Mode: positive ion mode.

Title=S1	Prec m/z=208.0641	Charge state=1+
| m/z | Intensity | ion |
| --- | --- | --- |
| 54.034 | 6 | C3H4N+ |
| 56.049 | 44 | C3H6N+ |
| 57.033 | 12 | C3H5O+ |
| 60.044 | 7 | C2H6NO+ |
| 84.044 | 100 | C4H6NO+ |
| 88.039 | 73 | C3H6NO2+ |
| 116.034 | 3 |  |
| 116.071 | 7 | C5H10NO2+ loss of C2H4O2S |
| 144.066 | 73 | C6H10NO3+ loss of CH4OS |
| 163.043 | 2 |  |
END
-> Composition C7H14NO4S+; not identified further. Class: Carboxylic acids and derivatives. Confidence 1.00. RT 1.3 min.

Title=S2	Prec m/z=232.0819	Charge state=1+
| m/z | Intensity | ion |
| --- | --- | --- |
| 55.935 | 9 |  |
| 56.049 | 21 | C3H6N+ |
| 68.049 | 6 | C4H6N+ |
| 69.070 | 6 | C5H9+ |
| 70.065 | 27 | C4H8N+ |
| 71.068 | 7 |  |
| 72.081 | 14 | C4H10N+ |
| 72.937 | 6 |  |
| 74.060 | 9 | C3H8NO+ |
| 84.044 | 10 | C4H6NO+ |
| 84.081 | 10 | C5H10N+ |
| 85.028 | 18 | C4H5O2+ |
| 86.096 | 100 | C5H12N+ |
| 90.947 | 6 |  |
| 97.028 | 10 | C5H5O2+ |
| 98.060 | 93 | C5H8NO+ |
| 99.044 | 7 | C5H7O2+ |
| 102.055 | 7 | C4H8NO2+ |
| 108.045 | 5 | C6H6NO+ |
| 126.055 | 94 | C6H8NO2+ |
| 128.090 | 7 |  |
| 140.071 | 18 | C7H10NO2+ loss of C2H4O4 |
| 144.066 | 5 | C6H10NO3+ loss of C3H4O3 |
| 145.966 | 11 |  |
| 168.066 | 6 | C8H10NO3+ loss of CH2O2 + H2O |
| 172.061 | 57 | C7H10NO4+ loss of C2H4O2 |
| 186.076 | 10 | C8H12NO4+ loss of CH2O2 |
| 200.112 | 13 |  |
END
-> C9H14NO6+; most likely C9H13NO6 as [M+H]+. No structure assigned. Confidence 0.84. RT 1.4 min.
Candidates for C9H13NO6 [M+H]+, with the chance of each: 2-acetamido-6-oxopimelic acid, CC(=O)NC(CCCC(=O)C(=O)O)C(=O)O 0.11 | CC(=O)C(=O)NC(CCCC(=O)O)C(=O)O (in silico) 0.04 | none of these 0.85

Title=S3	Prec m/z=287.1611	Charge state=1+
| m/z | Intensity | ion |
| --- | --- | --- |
| 68.049 | 6 | C4H6N+ |
| 70.065 | 25 | C4H8N+ |
| 72.081 | 10 | C4H10N+ |
| 74.060 | 5 | C3H8NO+ |
| 81.941 | 4 |  |
| 84.044 | 13 | C4H6NO+ |
| 84.081 | 100 | C5H10N+ |
| 86.096 | 10 | C5H12N+ |
| 97.065 | 5 | C6H9O+ |
| 98.060 | 8 | C5H8NO+ |
| 110.060 | 7 | C6H8NO+ |
| 112.076 | 5 | C6H10NO+ |
| 114.055 | 5 | C5H8NO2+ |
| 122.060 | 7 | C7H8NO+ |
| 126.091 | 22 | C7H12NO+ |
| 130.050 | 5 | C5H8NO3+ |
| 140.070 | 7 | C7H10NO2+ |
| 142.086 | 10 | C7H12NO2+ |
| 151.087 | 6 | C8H11N2O+ |
| 168.065 | 12 | C8H10NO3+ |
| 179.082 | 10 |  |
| 197.093 | 9 | C9H13N2O3+ loss of C4H10O2 |
| 202.108 | 7 | C9H16NO4+ loss of C4H7NO |
| 206.081 | 4 | C11H12NO3+ loss of C2H11NO2 |
| 223.109 | 9 | C11H15N2O3+ loss of C2H8O2 |
| 225.086 | 6 | C10H13N2O4+ loss of C3H10O |
| 269.151 | 6 |  |
| 287.161 | 96 | precursor |
END
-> Best ion formula, uncertain: C13H23N2O5+. Confidence 0.60. RT 1.3 min.

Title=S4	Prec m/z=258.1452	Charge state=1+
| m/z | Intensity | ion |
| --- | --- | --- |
| 68.049 | 23 | C4H6N+ |
| 70.065 | 3 |  |
| 72.081 | 85 | C4H10N+ |
| 84.044 | 71 | C4H6NO+ |
| 96.044 | 11 | C5H6NO+ |
| 99.092 | 7 | C5H11N2+ |
| 102.055 | 4 | C4H8NO2+ |
| 114.055 | 100 | C5H8NO2+ |
| 130.050 | 2 |  |
| 132.066 | 2 |  |
| 142.050 | 37 | C6H8NO3+ |
| 160.061 | 65 | C6H10NO4+ loss of C5H10N2 |
| 240.135 | 11 | C11H18N3O3+ loss of H2O |
| 258.145 | 15 | precursor |
END
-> C11H20N3O4+; most likely C11H19N3O4 as [M+H]+. No structure assigned. Class: Carboxylic acids and derivatives. Confidence 0.79. RT 1.3 min.

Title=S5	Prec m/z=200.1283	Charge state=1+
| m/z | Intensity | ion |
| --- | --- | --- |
| 55.018 | 10 | C3H3O+ |
| 55.054 | 12 | C4H7+ |
| 55.934 | 20 |  |
| 56.049 | 18 | C3H6N+ |
| 57.033 | 12 | C3H5O+ |
| 57.070 | 7 | C4H9+ |
| 60.044 | 9 | C2H6NO+ |
| 68.049 | 11 | C4H6N+ |
| 69.033 | 12 | C4H5O+ |
| 69.070 | 37 | C5H9+ |
| 70.065 | 33 | C4H8N+ |
| 71.068 | 7 |  |
| 72.044 | 7 | C3H6NO+ |
| 72.081 | 9 | C4H10N+ |
| 82.065 | 21 | C5H8N+ |
| 84.044 | 8 | C4H6NO+ |
| 84.081 | 24 | C5H10N+ |
| 85.028 | 18 | C4H5O2+ |
| 86.096 | 17 | C5H12N+ |
| 97.076 | 12 |  |
| 98.060 | 9 | C5H8NO+ |
| 98.079 | 19 |  |
| 98.096 | 100 | C6H12N+ |
| 100.112 | 8 | C6H14N+ |
| 110.060 | 7 | C6H8NO+ loss of C4H10O2 |
| 128.107 | 20 | C7H14NO+ loss of C3H4O2 |
| 128.951 | 8 |  |
| 200.129 | 29 | precursor |
END
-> Composition C10H18NO3+; not identified further. May be an in-source fragment. Confidence 0.98. RT 1.3 min.

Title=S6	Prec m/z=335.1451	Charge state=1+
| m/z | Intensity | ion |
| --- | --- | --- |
| 74.060 | 21 | C3H8NO+ |
| 84.044 | 25 | C4H6NO+ |
| 102.055 | 100 | C4H8NO2+ |
| 120.065 | 23 | C4H10NO3+ |
| 130.050 | 13 | C5H8NO3+ |
| 139.087 | 3 |  |
| 140.071 | 6 | C7H10NO2+ |
| 141.066 | 3 |  |
| 168.066 | 5 | C8H10NO3+ |
| 185.092 | 14 | C8H13N2O3+ |
| 186.076 | 9 | C8H12NO4+ |
| 188.092 | 3 |  |
| 206.103 | 4 | C8H16NO5+ |
| 214.071 | 3 |  |
| 231.098 | 12 | C9H15N2O5+ |
| 232.082 | 3 |  |
END
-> C13H23N2O8+; most likely C13H22N2O8 as [M+H]+. No structure assigned. Class: Carboxylic acids and derivatives. Confidence 0.98. RT 1.3 min.

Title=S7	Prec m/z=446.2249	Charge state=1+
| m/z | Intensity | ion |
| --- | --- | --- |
| 70.065 | 14 | C4H8N+ |
| 74.060 | 99 | C3H8NO+ |
| 84.044 | 22 | C4H6NO+ |
| 84.081 | 11 | C5H10N+ |
| 86.096 | 7 | C5H12N+ |
| 101.071 | 11 | C4H9N2O+ |
| 116.071 | 80 | C5H10NO2+ |
| 119.081 | 88 | C4H11N2O2+ |
| 123.847 | 6 |  |
| 129.102 | 15 | C6H13N2O+ |
| 150.055 | 7 | C8H8NO2+ |
| 195.077 | 38 | C9H11N2O3+ |
| 199.108 | 43 | C9H15N2O3+ |
| 202.118 | 7 | C8H16N3O3+ |
| 203.925 | 6 |  |
| 212.104 | 13 | C11H16O4+• |
| 213.088 | 21 | C9H13N2O4+ |
| 217.119 | 76 | C9H17N2O4+ |
| 230.114 | 100 | C9H16N3O4+ |
| 252.097 | 13 | C11H14N3O4+ |
| 296.127 | 12 | C16H16N4O2+• |
| 314.135 | 9 | C13H20N3O6+ |
| 331.164 | 32 |  |
END
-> C18H32N5O8+; most likely C18H31N5O8 as [M+H]+. No structure assigned. Class: Carboxylic acids and derivatives. Confidence 0.98. RT 1.4 min.
Candidates for C18H31N5O8 [M+H]+, with the chance of each: CC(O)C(N)C(=O)NC(CCC(N)=O)C(=O)NC(C(=O)N1CCCC1C(=O)O)C(C)O (in silico) 0.18 | none of these 0.82

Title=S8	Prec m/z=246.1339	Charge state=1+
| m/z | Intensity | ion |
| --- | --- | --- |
| 56.050 | 4 |  |
| 57.034 | 10 | C3H5O+ |
| 58.029 | 5 | C2H4NO+ |
| 59.037 | 20 |  |
| 69.034 | 12 | C4H5O+ |
| 69.070 | 32 | C5H9+ |
| 72.044 | 5 | C3H6NO+ |
| 84.044 | 5 | C4H6NO+ |
| 84.081 | 4 |  |
| 85.028 | 14 | C4H5O2+ |
| 86.096 | 96 | C5H12N+ |
| 87.032 | 60 |  |
| 88.039 | 4 |  |
| 96.044 | 5 | C5H6NO+ |
| 98.096 | 41 | C6H12N+ |
| 108.044 | 5 | C6H6NO+ |
| 110.096 | 4 | C7H12N+ |
| 114.055 | 33 | C5H8NO2+ |
| 115.039 | 5 | C5H7O3+ |
| 128.107 | 10 | C7H14NO+ |
| 131.058 | 49 |  |
| 140.107 | 4 | C8H14NO+ |
| 164.107 | 4 |  |
| 182.118 | 32 | C10H16NO2+ loss of CH2O2 + H2O |
| 200.128 | 100 | C10H18NO3+ loss of CH2O2 |
| 218.139 | 5 | C10H20NO4+ loss of CO |
| 228.123 | 18 | C11H18NO4+ loss of H2O |
| 246.134 | 6 | precursor |
END
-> Composition C11H20NO5+; not identified further. Class: Carboxylic acids and derivatives. Confidence 0.99. RT 1.4 min.
Candidates for C11H19NO5 [M+H]+, with the chance of each: CC(C)CC(C(=O)O)N1CC(O)CC1C(=O)O 0.11 | none of these 0.89

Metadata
Source: Burkholderia
MS platform: Orbitrap ID-X
Run details: method: Orbitrap ID-X LC-MS/MS; medium: M20; extract: methanol pellet extraction
Project: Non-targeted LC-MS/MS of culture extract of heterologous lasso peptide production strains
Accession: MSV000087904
